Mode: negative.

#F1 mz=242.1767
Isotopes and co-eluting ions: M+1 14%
(134.1537 0.259)
(181.1595 0.418) "C12H21O- (loss of CH3NO2)"
(225.1492 1.000) "C13H21O3- (loss of NH3)"
(242.1752 0.328) "C13H24NO3- (precursor)"
What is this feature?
Ion formula C13H24NO3-; adduct and structure open. Elutes at 572 s.
Chance of each structure for C13H25NO3 [M-H]-: Val-C8:0, CCCCCCCC(=O)NC(C(=O)O)C(C)C (0.07); 2-amino-8-oxotridecanoic acid, CCCCCC(=O)CCCCCC(N)C(=O)O (0.04); 2-amino-4-oxotridecanoic acid, CCCCCCCCCC(=O)CC(N)C(=O)O (0.04); other (0.85)

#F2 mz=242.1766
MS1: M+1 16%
(112.9871 0.355)
(181.1566 0.371)
(225.1499 1.000) "C13H21O3- (loss of NH3)"
(242.1752 0.766) "C13H24NO3- (precursor)"
Annotation?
Ion C13H24NO3-, likely [M-H]- of C13H25NO3; structure open. Likely class: Fatty Acyls. Elutes at 575 s.
Chance of each structure for C13H25NO3 [M-H]-: 13-amino-13-oxotridecanoic acid, NC(=O)CCCCCCCCCCCC(=O)O (in silico) (0.18); other (0.82)

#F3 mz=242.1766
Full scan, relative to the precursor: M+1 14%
(112.9842 0.260)
(181.1618 0.370)
(224.1479 0.183)
(224.1663 0.256) "C13H22NO2- (loss of H2O)"
(225.1500 1.000) "C13H21O3- (loss of NH3)"
(242.1763 0.315) "C13H24NO3- (precursor)"
Identity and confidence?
Ion formula C13H24NO3-; adduct and structure open. Elutes at 580 s.
Chance of each structure for C13H25NO3 [M-H]-: 2-amino-4-oxotridecanoic acid, CCCCCCCCCC(=O)CC(N)C(=O)O (0.24); other (0.76)

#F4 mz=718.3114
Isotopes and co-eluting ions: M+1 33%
(126.9052 0.137)
(145.0311 0.140) "C6H6FO3-"
(284.2799 0.169)
(312.2907 1.000)
(313.2867 0.137)
(313.2972 0.201)
(328.2878 0.201)
(655.0696 0.140)
Identity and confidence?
Formula C35H42FN9O7 ([M-H]-), rings plus double bonds: 19. No structure assigned. Elutes at 618 s.

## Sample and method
Organism: Asparagopsis taxiformis
Instrument: Bruker timsTOF
Extract: crude extract
Sampling year: 2022
Material: gametophyte thalli
Time: Fall
Sample: fractiontype: Crude
Dataset: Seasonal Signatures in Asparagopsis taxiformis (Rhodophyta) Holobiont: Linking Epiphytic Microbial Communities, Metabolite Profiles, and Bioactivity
